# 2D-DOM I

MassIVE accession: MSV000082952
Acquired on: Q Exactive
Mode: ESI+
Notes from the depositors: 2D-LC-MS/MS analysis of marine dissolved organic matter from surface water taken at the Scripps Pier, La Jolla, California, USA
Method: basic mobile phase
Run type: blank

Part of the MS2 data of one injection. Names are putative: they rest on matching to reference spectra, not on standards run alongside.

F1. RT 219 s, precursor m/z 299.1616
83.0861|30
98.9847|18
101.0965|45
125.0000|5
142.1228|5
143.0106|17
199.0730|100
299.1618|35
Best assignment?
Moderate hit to Bis(2-butoxyethyl) hydrogen phosphate, CCCCOCCOP(=O)(O)OCCOCCCC; C12H27O6P as [M+H]+. The formula is firmer than the structure.
Annotated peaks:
- 83.0861 C6H11+
- 98.9847 H4O4P+
- 101.0965 C6H13O+ (C6H15O5P lost)
- 143.0106 C2H8O5P+ (C10H20O lost)
- 199.0730 C6H16O5P+ (C6H12O lost)
- 299.1618 C12H28O6P+ precursor

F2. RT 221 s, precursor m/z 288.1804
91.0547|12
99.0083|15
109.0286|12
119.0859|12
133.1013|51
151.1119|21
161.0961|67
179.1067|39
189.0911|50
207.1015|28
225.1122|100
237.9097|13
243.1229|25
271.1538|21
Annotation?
Composition C14H26NO5+; not identified further. Estimated probability 1.00.
Annotated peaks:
- 91.0547 C7H7+ (C7H19NO5 lost)
- 99.0083 C4H3O3+ (C10H23NO2 lost)
- 109.0286 C6H5O2+ (C8H21NO3 lost)
- 119.0859 C9H11+ (C5H15NO5 lost)
- 133.1013 C10H13+ (C4H13NO5 lost)
- 151.1119 C10H15O+ (C4H11NO4 lost)
- 161.0961 C11H13O+ (C3H13NO4 lost)
- 179.1067 C11H15O2+ (C3H11NO3 lost)
- 189.0911 C12H13O2+ (C2H13NO3 lost)
- 207.1015 C12H15O3+ (C2H11NO2 lost)
- 225.1122 C12H17O4+ (C2H9NO lost)
- 243.1229 C12H19O5+ (C2H7N lost)
- 271.1538 C14H23O5+ (NH3 lost)

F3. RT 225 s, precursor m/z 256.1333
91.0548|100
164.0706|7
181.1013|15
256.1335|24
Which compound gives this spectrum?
Composition C16H18NO2+; not identified further. Likely class: Carboxylic acids and derivatives. Estimated probability 1.00.
Annotated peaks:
- 91.0548 C7H7+ (C9H11NO2 lost)
- 164.0706 C9H10NO2+ (C7H8 lost)
- 181.1013 C14H13+ (C2H5NO2 lost)
- 256.1335 C16H18NO2+ precursor

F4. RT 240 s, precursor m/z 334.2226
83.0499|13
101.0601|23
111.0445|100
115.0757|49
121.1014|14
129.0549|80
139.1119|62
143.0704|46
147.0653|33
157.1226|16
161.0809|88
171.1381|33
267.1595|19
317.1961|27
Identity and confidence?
Ion C16H32NO6+, likely [M+NH4]+ of C16H28O6; structure open. Estimated probability 0.97.
Annotated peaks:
- 83.0499 C5H7O+
- 101.0601 C5H9O2+
- 111.0445 C6H7O2+
- 115.0757 C6H11O2+
- 121.1014 C9H13+
- 129.0549 C6H9O3+
- 139.1119 C9H15O+ (C7H17NO5 lost)
- 143.0704 C7H11O3+ (C9H21NO3 lost)
- 147.0653 C6H11O4+ (C10H21NO2 lost)
- 157.1226 C9H17O2+ (C7H15NO4 lost)
- 161.0809 C7H13O4+ (C9H19NO2 lost)
- 171.1381 C10H19O2+ (C6H13NO4 lost)
- 267.1595 C15H23O4+ (CH9NO2 lost)
- 317.1961 C16H29O6+ (NH3 lost)

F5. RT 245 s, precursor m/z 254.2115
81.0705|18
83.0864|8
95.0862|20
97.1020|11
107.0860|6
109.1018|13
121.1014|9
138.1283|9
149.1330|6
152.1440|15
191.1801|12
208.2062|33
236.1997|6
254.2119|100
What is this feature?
Composition C15H28NO2+; not identified further. Estimated probability 0.99.
Annotated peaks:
- 81.0705 C6H9+ (C9H19NO2 lost)
- 83.0864 C6H11+ (C9H17NO2 lost)
- 95.0862 C7H11+ (C8H17NO2 lost)
- 97.1020 C7H13+ (C8H15NO2 lost)
- 107.0860 C8H11+ (C7H17NO2 lost)
- 109.1018 C8H13+ (C7H15NO2 lost)
- 121.1014 C9H13+ (C6H15NO2 lost)
- 138.1283 C9H16N+ (C6H12O2 lost)
- 149.1330 C11H17+ (C4H11NO2 lost)
- 152.1440 C10H18N+ (C5H10O2 lost)
- 191.1801 C14H23+ (CH5NO2 lost)
- 208.2062 C14H26N+ (CH2O2 lost)
- 254.2119 C15H28NO2+ precursor

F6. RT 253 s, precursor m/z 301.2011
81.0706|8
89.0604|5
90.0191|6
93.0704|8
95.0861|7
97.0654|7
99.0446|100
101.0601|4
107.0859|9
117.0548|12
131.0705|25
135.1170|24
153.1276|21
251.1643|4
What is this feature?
Composition C16H29O5+; not identified further. Estimated probability 0.92.
Annotated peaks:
- 81.0706 C6H9+
- 89.0604 C4H9O2+
- 93.0704 C7H9+
- 95.0861 C7H11+
- 97.0654 C6H9O+
- 99.0446 C5H7O2+
- 101.0601 C5H9O2+
- 107.0859 C8H11+ (C8H18O5 lost)
- 117.0548 C5H9O3+ (C11H20O2 lost)
- 131.0705 C6H11O3+ (C10H18O2 lost)
- 135.1170 C10H15+ (C6H14O5 lost)
- 153.1276 C10H17O+ (C6H12O4 lost)
- 251.1643 C15H23O3+ (CH6O2 lost)

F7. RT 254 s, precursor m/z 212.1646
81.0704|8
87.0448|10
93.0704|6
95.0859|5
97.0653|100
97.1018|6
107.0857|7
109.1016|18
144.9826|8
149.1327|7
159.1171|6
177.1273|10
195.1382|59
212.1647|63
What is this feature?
Composition C12H22NO2+; not identified further. Estimated probability 0.99.
Annotated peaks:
- 81.0704 C6H9+ (C6H13NO2 lost)
- 87.0448 C4H7O2+ (C8H15N lost)
- 93.0704 C7H9+ (C5H13NO2 lost)
- 95.0859 C7H11+ (C5H11NO2 lost)
- 97.0653 C6H9O+ (C6H13NO lost)
- 97.1018 C7H13+ (C5H9NO2 lost)
- 107.0857 C8H11+ (C4H11NO2 lost)
- 109.1016 C8H13+ (C4H9NO2 lost)
- 149.1327 C11H17+ (CH5NO2 lost)
- 159.1171 C12H15+ (2 H2O + NH3 lost)
- 177.1273 C12H17O+ (H2O + NH3 lost)
- 195.1382 C12H19O2+ (NH3 lost)
- 212.1647 C12H22NO2+ precursor

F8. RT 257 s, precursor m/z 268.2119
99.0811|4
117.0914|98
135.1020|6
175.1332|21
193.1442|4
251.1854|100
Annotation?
Ion C12H30NO5+, likely [M+NH4]+ of C12H26O5; structure open. Likely class: Organooxygen compounds. Estimated probability 0.99.
Ranked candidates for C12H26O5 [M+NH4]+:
- 3-[3-[3-(3-hydroxypropoxy)propoxy]propoxy]propan-1-ol, OCCCOCCCOCCCOCCCO (22%)
- CC(O)COCC(C)OC(C)COCC(C)O (10%)
- CC(O)COC(C)COCC(C)OCC(C)O (3%)
- other (65%)
Annotated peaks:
- 117.0914 C6H13O2+ (C6H17NO3 lost)
- 135.1020 C6H15O3+ (C6H15NO2 lost)
- 175.1332 C9H19O3+ (C3H11NO2 lost)
- 193.1442 C9H21O4+ (C3H9NO lost)
- 251.1854 C12H27O5+ (NH3 lost)

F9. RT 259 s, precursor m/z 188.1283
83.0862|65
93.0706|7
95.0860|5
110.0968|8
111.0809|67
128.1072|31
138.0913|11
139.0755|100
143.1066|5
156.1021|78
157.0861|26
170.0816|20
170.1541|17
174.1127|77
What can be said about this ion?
Ion C9H18NO3+, likely [M+H]+ of C9H17NO3; structure open. Likely class: Fatty Acyls. Estimated probability 0.93.
Ranked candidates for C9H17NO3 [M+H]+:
- methyl 8-amino-8-oxooctanoate, COC(=O)CCCCCCC(N)=O (35%)
- 9-amino-9-oxononanoic acid, NC(=O)CCCCCCCC(=O)O (4%)
- other (61%)
Annotated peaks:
- 83.0862 C6H11+ (C3H7NO3 lost)
- 93.0706 C7H9+ (C2H9NO3 lost)
- 95.0860 C7H11+ (C2H7NO3 lost)
- 110.0968 C7H12N+ (C2H6O3 lost)
- 111.0809 C7H11O+ (C2H7NO2 lost)
- 128.1072 C7H14NO+ (C2H4O2 lost)
- 138.0913 C8H12NO+ (CH6O2 lost)
- 139.0755 C8H11O2+ (CH7NO lost)
- 143.1066 C8H15O2+ (CH3NO lost)
- 156.1021 C8H14NO2+ (CH4O lost)
- 157.0861 C8H13O3+ (CH5N lost)
- 174.1127 C8H16NO3+ (CH2 lost)

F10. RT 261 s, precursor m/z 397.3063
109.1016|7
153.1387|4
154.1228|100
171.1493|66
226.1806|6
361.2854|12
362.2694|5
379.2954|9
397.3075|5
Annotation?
Ion C22H41N2O4+, likely [M+H]+ of C22H40N2O4; structure open. Likely class: Fatty Acyls. Estimated probability 0.85.
Ranked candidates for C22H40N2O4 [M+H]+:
- NC(=O)CC1(CNC(=O)CCCCCCCCCCCC(=O)O)CCCCC1 (in silico) (11%)
- other (89%)
Annotated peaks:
- 109.1016 C8H13+
- 154.1228 C9H16NO+
- 171.1493 C9H19N2O+
- 226.1806 C13H24NO2+ (C9H17NO2 lost)
- 361.2854 C22H37N2O2+ (2 H2O lost)
- 362.2694 C22H36NO3+ (H2O + NH3 lost)
- 379.2954 C22H39N2O3+ (H2O lost)
- 397.3075 C22H41N2O4+ precursor

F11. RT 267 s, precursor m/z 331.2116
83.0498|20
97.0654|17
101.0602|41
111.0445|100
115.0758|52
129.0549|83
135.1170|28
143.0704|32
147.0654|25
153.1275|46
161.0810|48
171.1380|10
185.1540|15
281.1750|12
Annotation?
Composition C17H31O6+; not identified further. Likely class: Fatty Acyls. Estimated probability 1.00.
Annotated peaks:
- 83.0498 C5H7O+
- 97.0654 C6H9O+
- 101.0602 C5H9O2+
- 111.0445 C6H7O2+
- 115.0758 C6H11O2+
- 129.0549 C6H9O3+
- 135.1170 C10H15+ (C7H16O6 lost)
- 143.0704 C7H11O3+ (C10H20O3 lost)
- 147.0654 C6H11O4+ (C11H20O2 lost)
- 153.1275 C10H17O+ (C7H14O5 lost)
- 161.0810 C7H13O4+ (C10H18O2 lost)
- 171.1380 C10H19O2+ (C7H12O4 lost)
- 185.1540 C11H21O2+ (C6H10O4 lost)
- 281.1750 C16H25O4+ (CH6O2 lost)

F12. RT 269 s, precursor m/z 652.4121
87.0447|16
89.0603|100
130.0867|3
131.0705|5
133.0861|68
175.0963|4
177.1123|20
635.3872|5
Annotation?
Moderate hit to HO-PEG14-OH, OCCOCCOCCOCCOCCOCCOCCOCCOCCOCCOCCOCCOCCOCCO; C28H58O15 as [M+NH4]+. The formula is firmer than the structure.
Annotated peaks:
- 87.0447 C4H7O2+
- 89.0603 C4H9O2+
- 131.0705 C6H11O3+
- 133.0861 C6H13O3+
- 175.0963 C8H15O4+
- 177.1123 C8H17O4+
- 635.3872 C28H59O15+ (NH3 lost)

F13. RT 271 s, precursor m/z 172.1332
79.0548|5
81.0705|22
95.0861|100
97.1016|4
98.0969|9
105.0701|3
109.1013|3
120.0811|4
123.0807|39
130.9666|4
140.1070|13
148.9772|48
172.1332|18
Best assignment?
Composition C9H18NO2+; not identified further. Estimated probability 0.97.
Annotated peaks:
- 79.0548 C6H7+ (C3H11NO2 lost)
- 81.0705 C6H9+ (C3H9NO2 lost)
- 95.0861 C7H11+ (C2H7NO2 lost)
- 98.0969 C6H12N+ (C3H6O2 lost)
- 123.0807 C8H11O+ (CH7NO lost)
- 140.1070 C8H14NO+ (CH4O lost)
- 172.1332 C9H18NO2+ precursor

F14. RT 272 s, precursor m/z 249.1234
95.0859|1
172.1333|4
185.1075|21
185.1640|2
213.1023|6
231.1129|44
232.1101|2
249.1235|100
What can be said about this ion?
Ion C13H17N2O3+, likely [M+H]+ of C13H16N2O3; structure open. Estimated probability 0.79.
Annotated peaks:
- 185.1075 C12H13N2+ (CH2O2 + H2O lost)
- 213.1023 C13H13N2O+ (2 H2O lost)
- 231.1129 C13H15N2O2+ (H2O lost)
- 249.1235 C13H17N2O3+ precursor

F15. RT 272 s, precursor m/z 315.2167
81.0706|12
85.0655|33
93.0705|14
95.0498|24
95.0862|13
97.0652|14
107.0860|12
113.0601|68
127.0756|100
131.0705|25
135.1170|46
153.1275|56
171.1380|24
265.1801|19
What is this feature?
Ion C17H31O5+, likely [M+H]+ of C17H30O5; structure open. Estimated probability 0.71.
Annotated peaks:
- 81.0706 C6H9+
- 85.0655 C5H9O+
- 93.0705 C7H9+
- 95.0498 C6H7O+
- 95.0862 C7H11+
- 97.0652 C6H9O+
- 107.0860 C8H11+
- 113.0601 C6H9O2+
- 127.0756 C7H11O2+ (C10H20O3 lost)
- 131.0705 C6H11O3+ (C11H20O2 lost)
- 135.1170 C10H15+ (C7H16O5 lost)
- 153.1275 C10H17O+ (C7H14O4 lost)
- 171.1380 C10H19O2+ (C7H12O3 lost)
- 265.1801 C16H25O3+ (CH6O2 lost)

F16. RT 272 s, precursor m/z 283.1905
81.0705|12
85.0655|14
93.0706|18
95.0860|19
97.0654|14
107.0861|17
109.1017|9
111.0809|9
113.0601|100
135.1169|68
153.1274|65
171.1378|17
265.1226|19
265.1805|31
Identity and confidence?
Composition C16H27O4+; not identified further. Estimated probability 1.00.
Annotated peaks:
- 81.0705 C6H9+
- 85.0655 C5H9O+ (C11H18O3 lost)
- 93.0706 C7H9+ (C9H18O4 lost)
- 95.0860 C7H11+ (C9H16O4 lost)
- 97.0654 C6H9O+ (C10H18O3 lost)
- 107.0861 C8H11+ (C8H16O4 lost)
- 109.1017 C8H13+ (C8H14O4 lost)
- 111.0809 C7H11O+ (C9H16O3 lost)
- 113.0601 C6H9O2+ (C10H18O2 lost)
- 135.1169 C10H15+ (C6H12O4 lost)
- 153.1274 C10H17O+ (C6H10O3 lost)
- 171.1378 C10H19O2+ (C6H8O2 lost)
- 265.1805 C16H25O3+ (H2O lost)

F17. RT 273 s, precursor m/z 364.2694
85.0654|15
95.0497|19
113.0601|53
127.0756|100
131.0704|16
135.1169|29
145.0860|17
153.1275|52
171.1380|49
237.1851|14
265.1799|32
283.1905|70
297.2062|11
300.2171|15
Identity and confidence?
Ion C18H38NO6+, likely [M+NH4]+ of C18H34O6; structure open. Estimated probability 0.98.
Annotated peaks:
- 85.0654 C5H9O+
- 95.0497 C6H7O+
- 113.0601 C6H9O2+
- 127.0756 C7H11O2+
- 131.0704 C6H11O3+
- 135.1169 C10H15+
- 145.0860 C7H13O3+
- 153.1275 C10H17O+
- 171.1380 C10H19O2+ (C8H19NO4 lost)
- 237.1851 C15H25O2+ (C3H13NO4 lost)
- 265.1799 C16H25O3+ (C2H13NO3 lost)
- 283.1905 C16H27O4+ (C2H11NO2 lost)
- 297.2062 C17H29O4+ (CH9NO2 lost)
- 300.2171 C16H30NO4+ (C2H8O2 lost)

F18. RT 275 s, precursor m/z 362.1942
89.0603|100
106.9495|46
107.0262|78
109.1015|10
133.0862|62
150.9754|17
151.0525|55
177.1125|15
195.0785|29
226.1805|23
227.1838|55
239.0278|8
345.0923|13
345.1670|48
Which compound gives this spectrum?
Composition C14H33ClNO7+; not identified further. Likely class: Organooxygen compounds. Estimated probability 0.97.
Annotated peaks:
- 89.0603 C4H9O2+
- 107.0262 C4H8ClO+
- 109.1015 C8H13+
- 133.0862 C6H13O3+
- 151.0525 C6H12ClO2+
- 177.1125 C8H17O4+ (C6H16ClNO3 lost)
- 195.0785 C8H16ClO3+ (C6H17NO4 lost)
- 226.1805 C13H24NO2+ (CH9ClO5 lost)

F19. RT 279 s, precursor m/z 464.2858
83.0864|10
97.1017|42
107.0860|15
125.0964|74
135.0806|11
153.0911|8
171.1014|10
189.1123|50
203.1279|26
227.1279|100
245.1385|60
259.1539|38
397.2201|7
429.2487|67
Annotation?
Ion C22H42NO9+, likely [M+NH4]+ of C22H38O9; structure open. Estimated probability 1.00.
Ranked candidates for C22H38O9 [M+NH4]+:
- COC(=O)CCCCCCCC(=O)OCC(O)COC(=O)CCCCCCCC(=O)O (in silico) (5%)
- COC(=O)CCCCCCCC(=O)OC(CO)COC(=O)CCCCCCCC(=O)O (in silico) (4%)
- COC(=O)CCCCCCCC(=O)OCC(CO)OC(=O)CCCCCCCC(=O)O (in silico) (4%)
- other (87%)
Annotated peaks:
- 83.0864 C6H11+
- 97.1017 C7H13+
- 107.0860 C8H11+
- 125.0964 C8H13O+
- 135.0806 C9H11O+
- 153.0911 C9H13O2+
- 171.1014 C9H15O3+
- 189.1123 C9H17O4+
- 203.1279 C10H19O4+
- 227.1279 C12H19O4+
- 245.1385 C12H21O5+
- 259.1539 C13H23O5+
- 429.2487 C22H37O8+ (H2O + NH3 lost)

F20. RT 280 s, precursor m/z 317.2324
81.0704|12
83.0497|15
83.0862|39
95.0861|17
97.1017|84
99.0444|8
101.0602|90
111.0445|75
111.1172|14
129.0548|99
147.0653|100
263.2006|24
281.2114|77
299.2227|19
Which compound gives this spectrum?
Ion C17H33O5+, likely [M+H]+ of C17H32O5; structure open. Estimated probability 0.94.
Annotated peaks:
- 81.0704 C6H9+
- 83.0497 C5H7O+
- 83.0862 C6H11+
- 95.0861 C7H11+
- 97.1017 C7H13+
- 99.0444 C5H7O2+
- 101.0602 C5H9O2+
- 111.0445 C6H7O2+
- 111.1172 C8H15+
- 129.0548 C6H9O3+ (C11H24O2 lost)
- 147.0653 C6H11O4+ (C11H22O lost)
- 263.2006 C17H27O2+ (3 H2O lost)
- 281.2114 C17H29O3+ (2 H2O lost)
- 299.2227 C17H31O4+ (H2O lost)

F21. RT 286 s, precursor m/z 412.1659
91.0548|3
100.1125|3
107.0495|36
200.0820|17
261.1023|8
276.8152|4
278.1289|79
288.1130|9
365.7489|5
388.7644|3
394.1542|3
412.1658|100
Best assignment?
[M+H]+, C25H21N3O3, O=C(Cc1ccc(O)cc1)Nc1ncc(-c2ccc(O)cc2)nc1Cc1ccccc1, Coelenteramide [level 2]. Belongs to Benzenoids > Benzene and substituted derivatives.
Annotated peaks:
- 91.0548 C7H7+ benzyl/tropylium
- 107.0495 C7H7O+ hydroxybenzyl
- 200.0820 C11H10N3O+
- 261.1023 C17H13N2O+ (piece *c1ncc(-c2ccc(O)cc2)nc1Cc1ccccc1)
- 278.1289 C17H16N3O+ (piece *Nc1ncc(-c2ccc(O)cc2)nc1Cc1ccccc1)
- 288.1130 C18H14N3O+ (C7H8O2 lost)
- 412.1658 C25H22N3O3+ precursor

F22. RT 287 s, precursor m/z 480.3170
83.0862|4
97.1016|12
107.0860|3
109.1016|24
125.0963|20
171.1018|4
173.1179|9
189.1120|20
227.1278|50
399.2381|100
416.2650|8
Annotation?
Ion C23H46NO9+, likely [M+NH4]+ of C23H42O9; structure open. Estimated probability 0.93.
Annotated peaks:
- 97.1016 C7H13+
- 109.1016 C8H13+
- 125.0963 C8H13O+
- 173.1179 C9H17O3+
- 189.1120 C9H17O4+
- 227.1278 C12H19O4+
- 399.2381 C21H35O7+ (C2H11NO2 lost)
- 416.2650 C21H38NO7+ (C2H8O2 lost)

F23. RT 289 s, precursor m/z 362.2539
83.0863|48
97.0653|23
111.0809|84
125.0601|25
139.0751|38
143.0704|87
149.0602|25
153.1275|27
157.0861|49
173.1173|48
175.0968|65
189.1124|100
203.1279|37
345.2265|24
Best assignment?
Ion C18H36NO6+, likely [M+NH4]+ of C18H32O6; structure open. Likely class: Fatty Acyls. Estimated probability 0.93.
Annotated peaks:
- 83.0863 C6H11+
- 97.0653 C6H9O+
- 111.0809 C7H11O+
- 125.0601 C7H9O2+
- 139.0751 C8H11O2+
- 143.0704 C7H11O3+
- 149.0602 C9H9O2+
- 153.1275 C10H17O+
- 157.0861 C8H13O3+
- 173.1173 C9H17O3+ (C9H19NO3 lost)
- 175.0968 C8H15O4+ (C10H21NO2 lost)
- 189.1124 C9H17O4+ (C9H19NO2 lost)
- 203.1279 C10H19O4+ (C8H17NO2 lost)

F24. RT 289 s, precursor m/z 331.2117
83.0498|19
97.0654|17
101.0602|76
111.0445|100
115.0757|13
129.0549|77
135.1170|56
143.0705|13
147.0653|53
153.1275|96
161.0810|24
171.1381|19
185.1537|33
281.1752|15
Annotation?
Composition C17H31O6+; not identified further. Likely class: Fatty Acyls. Estimated probability 1.00.
Annotated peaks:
- 83.0498 C5H7O+
- 97.0654 C6H9O+
- 101.0602 C5H9O2+
- 111.0445 C6H7O2+
- 115.0757 C6H11O2+
- 129.0549 C6H9O3+
- 135.1170 C10H15+ (C7H16O6 lost)
- 143.0705 C7H11O3+ (C10H20O3 lost)
- 147.0653 C6H11O4+ (C11H20O2 lost)
- 153.1275 C10H17O+ (C7H14O5 lost)
- 161.0810 C7H13O4+ (C10H18O2 lost)
- 171.1381 C10H19O2+ (C7H12O4 lost)
- 185.1537 C11H21O2+ (C6H10O4 lost)
- 281.1752 C16H25O4+ (CH6O2 lost)

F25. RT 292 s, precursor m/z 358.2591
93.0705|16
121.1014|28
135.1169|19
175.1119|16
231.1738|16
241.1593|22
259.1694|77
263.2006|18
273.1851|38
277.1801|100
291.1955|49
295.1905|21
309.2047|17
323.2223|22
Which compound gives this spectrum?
Ion C19H36NO5+, likely [M+NH4]+ of C19H32O5; structure open. Estimated probability 0.98.
Annotated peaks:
- 93.0705 C7H9+
- 121.1014 C9H13+
- 135.1169 C10H15+
- 175.1119 C12H15O+ (C7H21NO4 lost)
- 241.1593 C17H21O+ (C2H15NO4 lost)
- 259.1694 C17H23O2+ (C2H13NO3 lost)
- 263.2006 C17H27O2+ (C2H9NO3 lost)
- 273.1851 C18H25O2+ (CH11NO3 lost)
- 277.1801 C17H25O3+ (C2H11NO2 lost)
- 291.1955 C18H27O3+ (CH9NO2 lost)
- 295.1905 C17H27O4+ (C2H9NO lost)
- 323.2223 C19H31O4+ (H2O + NH3 lost)

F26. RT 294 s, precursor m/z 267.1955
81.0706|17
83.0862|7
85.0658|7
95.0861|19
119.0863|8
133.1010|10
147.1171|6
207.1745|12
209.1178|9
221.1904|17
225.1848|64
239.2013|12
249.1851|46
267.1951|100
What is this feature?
Composition C16H27O3+; not identified further. Estimated probability 0.99.
Annotated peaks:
- 81.0706 C6H9+ (C10H18O3 lost)
- 83.0862 C6H11+ (C10H16O3 lost)
- 85.0658 C5H9O+ (C11H18O2 lost)
- 95.0861 C7H11+ (C9H16O3 lost)
- 119.0863 C9H11+ (C7H16O3 lost)
- 133.1010 C10H13+ (C6H14O3 lost)
- 147.1171 C11H15+ (C5H12O3 lost)
- 207.1745 C14H23O+ (C2H4O2 lost)
- 209.1178 C12H17O3+ (C4H10 lost)
- 221.1904 C15H25O+ (CH2O2 lost)
- 225.1848 C14H25O2+ (C2H2O lost)
- 239.2013 C15H27O2+ (CO lost)
- 249.1851 C16H25O2+ (H2O lost)
- 267.1951 C16H27O3+ precursor

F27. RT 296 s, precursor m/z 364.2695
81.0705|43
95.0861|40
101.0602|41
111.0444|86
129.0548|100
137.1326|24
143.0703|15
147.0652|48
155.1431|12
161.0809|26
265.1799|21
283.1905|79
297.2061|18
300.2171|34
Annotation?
Composition C18H38NO6+; not identified further. Likely class: Fatty Acyls. Estimated probability 0.98.
Annotated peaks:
- 81.0705 C6H9+
- 95.0861 C7H11+
- 101.0602 C5H9O2+
- 111.0444 C6H7O2+
- 129.0548 C6H9O3+
- 137.1326 C10H17+
- 143.0703 C7H11O3+
- 147.0652 C6H11O4+
- 155.1431 C10H19O+
- 161.0809 C7H13O4+
- 265.1799 C16H25O3+ (C2H13NO3 lost)
- 283.1905 C16H27O4+ (C2H11NO2 lost)
- 297.2061 C17H29O4+ (CH9NO2 lost)
- 300.2171 C16H30NO4+ (C2H8O2 lost)

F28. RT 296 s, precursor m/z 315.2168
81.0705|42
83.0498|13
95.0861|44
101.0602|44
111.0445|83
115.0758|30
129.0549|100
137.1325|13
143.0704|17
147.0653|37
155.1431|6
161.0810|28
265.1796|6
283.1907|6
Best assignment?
Ion C17H31O5+, likely [M+H]+ of C17H30O5; structure open. Estimated probability 0.85.
Annotated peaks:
- 81.0705 C6H9+
- 83.0498 C5H7O+
- 95.0861 C7H11+
- 101.0602 C5H9O2+
- 111.0445 C6H7O2+
- 115.0758 C6H11O2+
- 129.0549 C6H9O3+ (C11H22O2 lost)
- 137.1325 C10H17+ (C7H14O5 lost)
- 143.0704 C7H11O3+ (C10H20O2 lost)
- 147.0653 C6H11O4+ (C11H20O lost)
- 155.1431 C10H19O+ (C7H12O4 lost)
- 161.0810 C7H13O4+ (C10H18O lost)
- 265.1796 C16H25O3+ (CH6O2 lost)
- 283.1907 C16H27O4+ (CH4O lost)

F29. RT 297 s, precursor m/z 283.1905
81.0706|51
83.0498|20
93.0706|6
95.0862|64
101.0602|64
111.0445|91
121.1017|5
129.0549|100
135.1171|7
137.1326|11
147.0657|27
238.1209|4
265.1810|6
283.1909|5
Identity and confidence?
Composition C16H27O4+; not identified further. Estimated probability 0.99. Possibly an in-source product of F27.
Annotated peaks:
- 81.0706 C6H9+
- 83.0498 C5H7O+
- 93.0706 C7H9+ (C9H18O4 lost)
- 95.0862 C7H11+ (C9H16O4 lost)
- 101.0602 C5H9O2+ (C11H18O2 lost)
- 111.0445 C6H7O2+ (C10H20O2 lost)
- 121.1017 C9H13+ (C7H14O4 lost)
- 129.0549 C6H9O3+ (C10H18O lost)
- 135.1171 C10H15+ (C6H12O4 lost)
- 137.1326 C10H17+ (C6H10O4 lost)
- 147.0657 C6H11O4+ (C10H16 lost)
- 265.1810 C16H25O3+ (H2O lost)
- 283.1909 C16H27O4+ precursor

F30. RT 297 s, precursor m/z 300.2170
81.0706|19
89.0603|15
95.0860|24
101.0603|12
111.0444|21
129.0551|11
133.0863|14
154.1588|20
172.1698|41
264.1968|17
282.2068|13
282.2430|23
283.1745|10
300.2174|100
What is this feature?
Composition C16H30NO4+; not identified further. Estimated probability 0.97.
Annotated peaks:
- 81.0706 C6H9+
- 95.0860 C7H11+
- 101.0603 C5H9O2+ (C11H21NO2 lost)
- 111.0444 C6H7O2+ (C10H23NO2 lost)
- 129.0551 C6H9O3+ (C10H21NO lost)
- 154.1588 C10H20N+ (C6H10O4 lost)
- 172.1698 C10H22NO+ (C6H8O3 lost)
- 264.1968 C16H26NO2+ (2 H2O lost)
- 282.2068 C16H28NO3+ (H2O lost)
- 300.2174 C16H30NO4+ precursor

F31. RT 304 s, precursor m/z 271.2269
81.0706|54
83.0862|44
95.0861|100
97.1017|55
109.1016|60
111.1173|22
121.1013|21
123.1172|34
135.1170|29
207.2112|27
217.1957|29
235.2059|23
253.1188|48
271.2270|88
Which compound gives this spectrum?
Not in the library, but it fragments like 12-Hydroxy lauric acid (O=C(O)CCCCCCCCCCCO) offset by +54.0470 = +C4H6. (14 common, 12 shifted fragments) Likely C16H30O3, observed as [M+H]+. The formula is firmer than the structure.
Annotated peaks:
- 81.0706 C6H9+ (C10H22O3 lost)
- 83.0862 C6H11+ (C10H20O3 lost)
- 95.0861 C7H11+ (C9H20O3 lost)
- 97.1017 C7H13+ (C9H18O3 lost)
- 109.1016 C8H13+ (C8H18O3 lost)
- 111.1173 C8H15+ (C8H16O3 lost)
- 121.1013 C9H13+ (C7H18O3 lost)
- 123.1172 C9H15+ (C7H16O3 lost)
- 135.1170 C10H15+ (C6H16O3 lost)
- 217.1957 C16H25+ (3 H2O lost)
- 235.2059 C16H27O+ (2 H2O lost)
- 271.2270 C16H31O3+ precursor

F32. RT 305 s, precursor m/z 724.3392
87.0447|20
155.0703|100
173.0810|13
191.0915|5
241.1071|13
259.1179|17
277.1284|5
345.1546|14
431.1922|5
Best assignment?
Ion C32H54NO17+, likely [M+NH4]+ of C32H50O17; structure open. Likely class: Carboxylic acids and derivatives. Estimated probability 1.00.
Ranked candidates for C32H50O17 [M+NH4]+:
- CC(O)CC(=O)OC(C)CC(=O)OC(C)CC(=O)OC(C)CC(=O)OC(C)CC(=O)OC(C)CC(=O)OC(C)CC(=O)OC(C)CC(=O)O (in silico) (24%)
- other (76%)
Annotated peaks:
- 87.0447 C4H7O2+
- 155.0703 C8H11O3+
- 173.0810 C8H13O4+
- 191.0915 C8H15O5+
- 241.1071 C12H17O5+
- 259.1179 C12H19O6+
- 277.1284 C12H21O7+
- 345.1546 C16H25O8+
- 431.1922 C20H31O10+

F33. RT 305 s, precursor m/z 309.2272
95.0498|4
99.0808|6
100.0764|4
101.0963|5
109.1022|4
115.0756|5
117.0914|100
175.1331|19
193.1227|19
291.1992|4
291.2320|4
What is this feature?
Ion C15H33O6+, likely [M+H]+ of C15H32O6; structure open. Likely class: Organooxygen compounds. Estimated probability 0.97.
Ranked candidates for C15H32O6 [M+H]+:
- PPG (5), CC(O)COC(C)COC(C)COC(C)COC(C)CO (20%)
- OCCCOCCCOCCCOCCCOCCCO (10%)
- CC(O)COCC(C)OC(C)COCC(C)OC(C)CO (8%)
- CC(O)COC(C)COCC(C)OCC(C)OCC(C)O (5%)
- CC(O)COCC(C)OCC(C)OCC(C)OCC(C)O (in silico) (3%)
- other (54%)
Annotated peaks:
- 99.0808 C6H11O+
- 101.0963 C6H13O+
- 115.0756 C6H11O2+ (C9H22O4 lost)
- 117.0914 C6H13O2+ (C9H20O4 lost)
- 175.1331 C9H19O3+ (C6H14O3 lost)
- 193.1227 C12H17O2+ (C3H16O4 lost)
